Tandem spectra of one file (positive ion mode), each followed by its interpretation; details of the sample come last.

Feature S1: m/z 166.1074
[166.1075 / 100 C6H16NO4+ (precursor), 118.0865 / 83 C5H12NO2+, 120.0809 / 16, 138.0547 / 13, 138.0913 / 10, 142.9669 / 9, 56.0502 / 9 C3H6N+, 122.0604 / 9, 67.0549 / 9 C5H7+, 74.0607 / 9 C3H8NO+, 137.9872 / 7, 148.0393 / 7, 148.1123 / 7, 122.0815 / 7 C4H12NO3+, 114.9712 / 6, 95.0497 / 6 C6H7O+, 58.0660 / 5 C3H8N+, 107.0490 / 4, 124.0762 / 4, 139.9821 / 4, 120.0446 / 3]
Result: Ion formula C6H16NO4+; adduct and structure open. Estimated probability 1.00. RT = 1.5 min.
Candidates for C6H15NO4 [M+H]+, with the chance of each: 2-hydroxy-N,N-bis(2-hydroxyethyl)ethanamine oxide, [O-][N+](CCO)(CCO)CCO: 0.45; not listed: 0.55

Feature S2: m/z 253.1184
[253.1190 / 100 C12H17N2O4+ (precursor), 235.1078 / 32 C12H15N2O3+, 235.1451 / 25, 207.1139 / 18 C11H15N2O2+, 109.0650 / 17 C7H9O+, 217.1333 / 15, 179.0706 / 14 C10H11O3+, 124.0758 / 14 C7H10NO+, 161.0595 / 13 C10H9O2+, 89.0600 / 13 C4H9O2+, 93.0702 / 13 C7H9+, 147.0801 / 11 C10H11O+, 119.0859 / 11 C9H11+, 105.0702 / 11 C8H9+, 189.0544 / 11 C11H9O3+, 208.0966 / 11 C11H14NO3+, 121.0648 / 11 C8H9O+, 137.0593 / 11 C8H9O2+, 163.0747 / 11, 95.0495 / 10 C6H7O+, 165.0546 / 10 C9H9O3+, 222.2127 / 10]
Result: Ion formula C12H17N2O4+; adduct and structure open. Estimated probability 0.97. RT = 1.7 min

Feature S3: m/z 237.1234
[237.1231 / 100 C12H17N2O3+ (precursor), 219.1134 / 31 C12H15N2O2+, 219.0784 / 13, 201.1024 / 9 C12H13N2O+, 140.0705 / 8 C7H10NO2+, 213.9216 / 8, 191.1179 / 7 C11H15N2O+, 163.0746 / 7, 219.1496 / 6, 121.0762 / 6 C7H9N2+, 220.0961 / 5, 135.0801 / 5 C9H11O+, 205.0970 / 5 C11H13N2O2+, 201.0657 / 5, 175.1226 / 5 C11H15N2+, 120.0806 / 5 C8H10N+, 135.0441 / 5 C8H7O2+, 193.1321 / 5, 149.0958 / 4 C10H13O+, 55.9351 / 4, 191.0699 / 4 C11H11O3+, 183.9113 / 4]
Result: Ion formula C12H17N2O3+; adduct and structure open. Estimated probability 0.99. RT = 1.5 min

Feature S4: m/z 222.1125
[222.1128 / 100 C12H16NO3+ (precursor), 204.1019 / 68 C12H14NO2+, 176.1068 / 50 C11H14NO+, 161.0836 / 11 C10H11NO+•, 147.0684 / 10 C9H9NO+•, 204.0663 / 10, 148.0757 / 8 C9H10NO+, 176.0709 / 8 C10H10NO2+, 204.1391 / 6, 194.1168 / 6, 194.0818 / 5 C10H12NO3+, 150.0914 / 4 C9H12NO+, 190.0852 / 4, 144.0810 / 4 C10H10N+, 152.0710 / 4 C8H10NO2+, 180.0654 / 4 C9H10NO3+, 91.0578 / 3, 122.0525 / 3, 178.0860 / 3 C10H12NO2+, 73.0475 / 3, 88.0556 / 3]
Result: C12H16NO3+; most likely C12H15NO3 as [M+H]+. No structure assigned. Estimated probability 0.90. RT = 1.6 min

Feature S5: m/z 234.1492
[234.1491 / 100 C14H20NO2+ (precursor), 60.0816 / 5 C3H10N+, 129.0699 / 4 C10H9+, 174.1277 / 3 C12H16N+, 216.1034 / 3, 58.0659 / 2 C3H8N+, 216.1391 / 2 C14H18NO+, 133.0649 / 2 C9H9O+, 202.1236 / 1 C13H16NO+, 73.0290 / 1 C3H5O2+, 160.1122 / 1 C11H14N+, 188.1074 / 1 C12H14NO+, 157.0651 / 1 C11H9O+, 188.1442 / 1 C13H18N+, 120.0804 / 1 C8H10N+, 217.1325 / 1, 123.1154 / 1, 150.0945 / 1, 107.0741 / 1 C7H9N+•, 91.0548 / 1 C7H7+, 100.0412 / 1]
Result: Ion formula C14H20NO2+; adduct and structure open. Estimated probability 0.95. RT = 0.7 min

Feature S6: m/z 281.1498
[281.1502 / 100 C14H21N2O4+ (precursor), 245.1286 / 30 C14H17N2O2+, 263.1388 / 29 C14H19N2O3+, 163.0869 / 4 C9H11N2O+, 147.0914 / 4 C9H11N2+, 263.1034 / 4, 123.0794 / 3, 249.1244 / 3 C13H17N2O3+, 217.1333 / 2 C13H17N2O+, 165.1021 / 2 C9H13N2O+, 193.1332 / 2 C11H17N2O+, 219.1490 / 2 C13H19N2O+, 235.1449 / 2 C13H19N2O2+, 122.0716 / 2, 221.1287 / 2 C12H17N2O2+, 237.1233 / 1 C12H17N2O3+, 181.0974 / 1 C9H13N2O2+, 207.1135 / 1 C11H15N2O2+]
Result: Ion formula C14H21N2O4+; adduct and structure open. Estimated probability 0.99. RT = 0.7 min

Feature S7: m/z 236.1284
[236.1279 / 100 C13H18NO3+ (precursor), 126.0550 / 14 C6H8NO2+, 138.0551 / 10 C7H8NO2+, 98.0603 / 7 C5H8NO+, 84.0447 / 7 C4H6NO+, 144.0652 / 6 C6H10NO3+, 218.1182 / 5 C13H16NO2+, 190.0859 / 4 C11H12NO2+, 116.0707 / 4 C5H10NO2+, 218.0805 / 4, 158.0811 / 4 C7H12NO3+, 60.0450 / 3 C2H6NO+, 176.1072 / 3 C11H14NO+, 162.0907 / 3, 192.1019 / 3 C11H14NO2+, 111.0443 / 3 C6H7O2+, 190.1231 / 2 C12H16NO+, 204.0852 / 2, 186.0764 / 2, 168.0659 / 2 C8H10NO3+, 176.0697 / 2, 115.9644 / 2]
Result: Ion formula C13H18NO3+; adduct and structure open. Estimated probability 0.96. RT = 0.8 min

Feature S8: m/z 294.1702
[294.1693 / 100 C16H24NO4+ (precursor), 276.1594 / 4 C16H22NO3+, 234.1492 / 3 C14H20NO2+, 262.1429 / 3, 230.1531 / 2, 248.1640 / 2, 276.1959 / 2, 220.1549 / 2, 96.0810 / 2 C6H10N+, 276.1231 / 2, 236.1653 / 2 C14H22NO2+, 220.1333 / 1 C13H18NO2+, 84.0812 / 1 C5H10N+, 190.1225 / 1 C12H16NO+, 124.0760 / 1 C7H10NO+, 148.1118 / 1 C10H14N+, 206.1178 / 1 C12H16NO2+, 138.1277 / 1 C9H16N+, 136.0754 / 1 C8H10NO+, 69.0706 / 1 C5H9+, 134.0965 / 1 C9H12N+, 176.1066 / 1 C11H14NO+]
Result: Ion formula C16H24NO4+; adduct and structure open. Estimated probability 0.99. RT = 0.7 min

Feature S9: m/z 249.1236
[231.1129 / 100 C13H15N2O2+, 249.1239 / 67 C13H17N2O3+ (precursor), 203.1183 / 11 C12H15N2O+, 216.0894 / 11 C12H12N2O2+•, 188.0941 / 5]
Result: C13H17N2O3+; most likely C13H16N2O3 as [M+H]+. No structure assigned. Estimated probability 0.91. RT = 0.7 min.
Candidates for C13H16N2O3 [M+H]+, with the chance of each: Cc1c(N)c(O)c2c(C)c3n(c2c1O)CCC3O: 0.05; Cc1c(CO)c2c(n1C)C(=O)C=C(N(C)C)C2=O: 0.05; CC1=C(N2CC2)C(=O)C(CCO)=C(N2CC2)C1=O: 0.03; not listed: 0.87

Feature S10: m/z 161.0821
[161.0824 / 100 C8H9N4+ (precursor), 120.0559 / 93 C6H6N3+, 93.0452 / 80 C5H5N2+, 68.0501 / 45 C4H6N+, 96.0449 / 29, 121.0638 / 29 C6H7N3+•, 134.0714 / 23 C7H8N3+, 95.0609 / 22 C5H7N2+, 79.0297 / 21 C4H3N2+, 119.0607 / 19 C7H7N2+, 54.0346 / 14 C3H4N+, 133.0649 / 12, 92.0500 / 12 C6H6N+, 69.0454 / 10 C3H5N2+, 111.0555 / 9, 67.0298 / 8 C3H3N2+, 66.0345 / 7 C4H4N+, 108.0561 / 7 C5H6N3+, 107.0608 / 6 C6H7N2+, 136.0507 / 5, 94.0406 / 5 C4H4N3+, 94.0528 / 5]
Result: Ion formula C8H9N4+; adduct and structure open. Estimated probability 1.00. RT = 0.3 min

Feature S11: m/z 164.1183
[164.1183 / 100 C9H14N3+ (precursor), 123.0919 / 51 C7H11N2+, 82.0657 / 20 C5H8N+]
Result: Ion formula C9H14N3+; adduct and structure open. Estimated probability 1.00. RT = 0.3 min

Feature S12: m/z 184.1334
[184.1331 / 100 C10H18NO2+ (precursor), 166.1227 / 37 C10H16NO+, 68.0500 / 18 C4H6N+, 169.0730 / 8, 124.0757 / 7 C7H10NO+, 161.0101 / 7, 70.0656 / 6 C4H8N+, 94.0655 / 5 C6H8N+, 124.1121 / 5 C8H14N+, 128.1435 / 5 C8H18N+, 142.0501 / 5, 93.0704 / 5 C7H9+, 110.0601 / 4 C6H8NO+, 96.0811 / 4 C6H10N+, 166.1586 / 4, 149.0965 / 4 C10H13O+, 138.0539 / 4, 123.0803 / 4 C8H11O+, 155.9781 / 4, 166.0493 / 3, 56.0502 / 3 C3H6N+, 67.0548 / 3 C5H7+]
Result: Ion formula C10H18NO2+; adduct and structure open. Estimated probability 1.00. RT = 0.9 min

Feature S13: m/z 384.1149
[252.0726 / 100, 74.0971 / 21, 162.0777 / 13 C7H8N5+, 234.0603 / 11 C6H10N4O6+•, 136.0615 / 9, 192.0516 / 8, 206.0669 / 7, 384.1176 / 7 C14H18N5O8+ (precursor), 188.0567 / 5]
Result: Tentative: S-N6-succinyladenosine (C14H17N5O8, [M+H]+), O=C(O)CC(Nc1ncnc2c1ncn2C1OC(CO)C(O)C1O)C(=O)O, or a close isomer. (Nucleosides, nucleotides, and analogues > Purine nucleosides). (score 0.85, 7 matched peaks). RT = 1.6 min

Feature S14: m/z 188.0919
[84.0448 / 100 C4H6NO+, 167.0554 / 85, 128.0708 / 33 C6H10NO2+, 188.0915 / 27 C8H14NO4+ (precursor), 111.0444 / 27 C6H7O2+, 85.0288 / 25 C4H5O2+, 126.0548 / 23 C6H8NO2+, 149.0444 / 21, 170.0805 / 15, 83.0495 / 15 C5H7O+, 110.0602 / 13 C6H8NO+, 60.0449 / 13 C2H6NO+, 146.0817 / 8 C6H12NO3+, 173.0829 / 8, 87.0444 / 7 C4H7O2+, 86.0602 / 7 C4H8NO+, 61.0290 / 7 C2H5O2+, 105.0544 / 7 C4H9O3+, 91.9480 / 6, 96.0447 / 6 C5H6NO+, 100.0760 / 6 C5H10NO+, 160.0751 / 6]
Result: Ion formula C8H14NO4+; adduct and structure open. Estimated probability 1.00. RT = 0.9 min.
Candidates for C8H15NO5 [M+H-H2O]+, with the chance of each: 2-(Acetylamino)-2,6-Dideoxy-Alpha-Galactopyranose, CC(=O)NC1C(O)OC(C)C(O)C1O: 0.30; 3-acetamido-3,6-dideoxy-glucose, CC(=O)NC1C(O)C(C)OC(O)C1O: 0.17; not listed: 0.53

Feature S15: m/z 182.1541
[182.1539 / 100 C11H20NO+ (precursor), 81.0704 / 57 C6H9+, 123.1171 / 45 C9H15+, 133.1012 / 29 C10H13+, 151.1118 / 19 C10H15O+, 139.9823 / 18, 67.0548 / 16 C5H7+, 116.9663 / 15, 91.0547 / 12 C7H7+, 93.0705 / 8 C7H9+, 136.0754 / 7, 105.0699 / 6 C8H9+, 164.0709 / 6, 107.0859 / 6 C8H11+, 138.0545 / 4, 154.0861 / 4, 70.0658 / 4 C4H8N+, 122.0601 / 4, 164.1071 / 4, 84.0812 / 4 C5H10N+, 164.1273 / 4, 108.0810 / 3 C7H10N+]
Result: Ion formula C11H20NO+; adduct and structure open. Estimated probability 1.00. RT = 1.5 min

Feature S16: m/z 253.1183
[253.1186 / 100 C12H17N2O4+ (precursor), 235.1082 / 39 C12H15N2O3+, 235.1431 / 13, 161.0592 / 13 C10H9O2+, 93.0703 / 10 C7H9+, 109.0653 / 9 C7H9O+, 207.1151 / 9, 105.0699 / 9 C8H9+, 119.0858 / 9 C9H11+, 217.0974 / 8 C12H13N2O2+, 208.0973 / 8 C11H14NO3+, 147.0444 / 7 C9H7O2+, 121.0649 / 7 C8H9O+, 133.0654 / 7 C9H9O+, 164.0708 / 7 C9H10NO2+, 96.0442 / 7 C5H6NO+, 162.0909 / 7 C10H12NO+, 136.0751 / 7 C8H10NO+, 107.0854 / 7 C8H11+, 147.0801 / 7 C10H11O+, 179.0688 / 7, 60.0450 / 7 C2H6NO+]
Result: Ion formula C12H17N2O4+; adduct and structure open. Estimated probability 0.97. RT = 1.4 min

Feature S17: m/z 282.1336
[282.1342 / 100 C14H20NO5+ (precursor), 236.1281 / 43 C13H18NO3+, 178.0863 / 27 C10H12NO2+, 224.0918 / 20 C11H14NO4+, 74.0243 / 20 C2H4NO2+, 194.1182 / 20 C11H16NO2+, 151.0752 / 16 C9H11O2+, 149.0961 / 13 C10H13O+, 240.1232 / 11 C12H18NO4+, 160.0760 / 10 C10H10NO+, 74.0972 / 7 C4H12N+, 264.1614 / 6, 219.8246 / 6, 176.1075 / 6 C11H14NO+, 134.0965 / 6 C9H12N+, 94.0656 / 6 C6H8N+, 105.0703 / 6 C8H9+, 132.0807 / 6 C9H10N+, 191.1074 / 6 C12H15O2+, 222.1125 / 6 C12H16NO3+, 131.0855 / 5 C10H11+, 222.1495 / 5]
Result: C14H20NO5+; most likely C14H19NO5 as [M+H]+. No structure assigned. Estimated probability 0.92. RT = 1.4 min.
Candidates for C14H19NO5 [M+H]+, with the chance of each: CC(=O)C=CC=C(C)C1CNC(C(=O)O)C1CC(=O)O (in silico): 0.22; not listed: 0.78

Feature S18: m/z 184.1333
[124.1122 / 100 C8H14N+, 184.1329 / 55 C10H18NO2+ (precursor), 124.0758 / 12 C7H10NO+, 142.0865 / 7 C7H12NO2+, 110.0605 / 5 C6H8NO+, 140.0339 / 5, 125.0596 / 5 C7H9O2+, 82.0655 / 4 C5H8N+]
Result: Ion formula C10H18NO2+; adduct and structure open. Estimated probability 1.00. RT = 1.7 min

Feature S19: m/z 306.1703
[306.1702 / 100 C17H24NO4+ (precursor), 288.1605 / 4 C17H22NO3+, 288.1253 / 2, 246.1477 / 2, 274.1444 / 2 C16H20NO3+, 262.1798 / 2, 96.0811 / 1 C6H10N+, 289.1560 / 1, 206.1171 / 1 C12H16NO2+, 260.1638 / 1, 288.1962 / 1, 190.1235 / 1 C12H16NO+, 260.1301 / 1, 232.1324 / 1, 270.1483 / 1, 216.1383 / 1 C14H18NO+, 289.1203 / 1, 70.0656 / 1 C4H8N+, 248.1286 / 1 C14H18NO3+, 202.1217 / 1, 270.1143 / 1, 124.1122 / 1 C8H14N+]
Result: Ion formula C17H24NO4+; adduct and structure open. Estimated probability 0.99. RT = 0.7 min

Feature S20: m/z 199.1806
[74.0970 / 100 C4H12N+, 100.0761 / 29 C5H10NO+, 199.1801 / 26 C11H23N2O+ (precursor), 72.0450 / 8 C3H6NO+, 83.0859 / 7 C6H11+, 98.0604 / 6 C5H8NO+, 171.0814 / 6, 153.0543 / 6, 111.0441 / 6, 93.0702 / 5 C7H9+, 139.0389 / 5, 125.0596 / 5, 83.0497 / 5 C5H7O+, 143.0855 / 4, 69.0705 / 4 C5H9+, 86.0969 / 4 C5H12N+, 81.0705 / 4 C6H9+]
Result: C11H23N2O+; most likely C11H22N2O as [M+H]+. No structure assigned. Likely class: Organic carbonic acids and derivatives. Estimated probability 0.90. RT = 1.7 min.
Candidates for C11H22N2O [M+H]+, with the chance of each: 3-cyclohexyl-1,1-diethylurea, CCN(CC)C(=O)NC1CCCCC1: 0.20; not listed: 0.80

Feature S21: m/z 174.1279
[174.1276 / 100 C12H16N+ (precursor), 132.0808 / 26 C9H10N+, 159.1037 / 8 C11H13N+•, 118.0648 / 8 C8H8N+, 55.9350 / 6, 114.0550 / 6, 128.9509 / 4, 132.0649 / 4, 145.9991 / 4, 86.0602 / 4, 145.0885 / 4 C10H11N+•, 146.0959 / 3 C10H12N+, 156.1411 / 3, 90.9480 / 3, 158.0964 / 3 C11H12N+, 97.0285 / 3, 117.9664 / 3, 60.0448 / 3, 106.0652 / 3 C7H8N+, 85.0287 / 3, 84.0447 / 3, 151.9389 / 2]
Result: C12H16N+; most likely C12H15N as [M+H]+. No structure assigned. Estimated probability 0.92. RT = 0.9 min.
Candidates for C12H15N [M+H]+, with the chance of each: 2,2,4-Trimethyl-1,2-dihydroquinoline, CC1=CC(C)(C)Nc2ccccc21: 0.43; not listed: 0.57

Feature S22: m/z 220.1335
[220.1330 / 100 C13H18NO2+ (precursor), 202.1222 / 4 C13H16NO+, 174.1271 / 3, 202.1601 / 2, 178.0867 / 2 C10H12NO2+, 118.8419 / 2, 60.0814 / 1 C3H10N+, 88.0755 / 1 C4H10NO+, 170.0817 / 1, 164.0709 / 1 C9H10NO2+, 132.0810 / 1 C9H10N+, 146.0958 / 1 C10H12N+, 176.1070 / 1 C11H14NO+, 188.1306 / 1, 60.0450 / 1 C2H6NO+]
Result: Ion formula C13H18NO2+; adduct and structure open. Estimated probability 0.94. RT = 0.7 min.
Candidates for C13H17NO2 [M+H]+, with the chance of each: alminoprofen, C=C(C)CNc1ccc(C(C)C(=O)O)cc1: 0.17; not listed: 0.83

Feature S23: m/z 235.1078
[217.0974 / 100 C12H13N2O2+, 235.1078 / 94 C12H15N2O3+ (precursor), 189.1056 / 13, 217.1322 / 12, 203.0808 / 9, 189.0540 / 9, 119.0858 / 7 C9H11+, 179.1063 / 7 C11H15O2+, 147.0801 / 7 C10H11O+, 105.0701 / 7 C8H9+, 57.0705 / 7 C4H9+, 161.0959 / 6 C11H13O+, 133.0648 / 6 C9H9O+, 147.0439 / 6 C9H7O2+, 161.0587 / 6, 188.0581 / 6, 191.1177 / 6 C11H15N2O+, 175.0739 / 5, 165.0546 / 5 C9H9O3+, 217.0603 / 5, 207.1136 / 5 C11H15N2O2+, 95.0491 / 5 C6H7O+]
Result: Ion formula C12H15N2O3+; adduct and structure open. Estimated probability 1.00. RT = 1.5 min

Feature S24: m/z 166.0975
[166.0975 / 100 C8H12N3O+ (precursor), 125.0712 / 63 C6H9N2O+, 56.0501 / 5 C3H6N+, 138.0547 / 5, 67.0551 / 4 C5H7+, 84.0446 / 3 C4H6NO+, 70.9192 / 3, 55.9577 / 3, 159.0223 / 3]
Result: Ion formula C8H12N3O+; adduct and structure open. Estimated probability 0.95. RT = 0.2 min

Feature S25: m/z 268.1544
[268.1548 / 100 C14H22NO4+ (precursor), 74.0971 / 26 C4H12N+, 208.1340 / 6 C12H18NO2+, 250.1073 / 5, 250.1809 / 4, 222.0756 / 4, 222.1488 / 4 C13H20NO2+, 250.0719 / 4, 250.1461 / 4, 136.0759 / 3 C8H10NO+, 194.0817 / 3 C10H12NO3+, 70.0658 / 3 C4H8N+, 176.1072 / 3 C11H14NO+, 164.1436 / 3 C11H18N+, 176.1417 / 3, 121.0653 / 2 C8H9O+, 152.0704 / 2 C8H10NO2+, 166.0865 / 2 C9H12NO2+, 208.0966 / 2 C11H14NO3+, 98.0609 / 2 C5H8NO+, 140.0711 / 2 C7H10NO2+, 84.0807 / 2 C5H10N+]
Result: Ion formula C14H22NO4+; adduct and structure open. Estimated probability 0.98. RT = 1.4 min

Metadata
Source given for the study: environmental samples
MS platform: Q Exactive HF
Preparation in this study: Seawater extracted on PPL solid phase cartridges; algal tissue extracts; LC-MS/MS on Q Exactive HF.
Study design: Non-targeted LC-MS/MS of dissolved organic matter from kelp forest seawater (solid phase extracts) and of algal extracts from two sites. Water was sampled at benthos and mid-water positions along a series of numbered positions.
Setting: kelp forest site 2
Material: seawater dissolved organic matter
Water position: Mid_water
Extract: PPL solid phase extraction
Data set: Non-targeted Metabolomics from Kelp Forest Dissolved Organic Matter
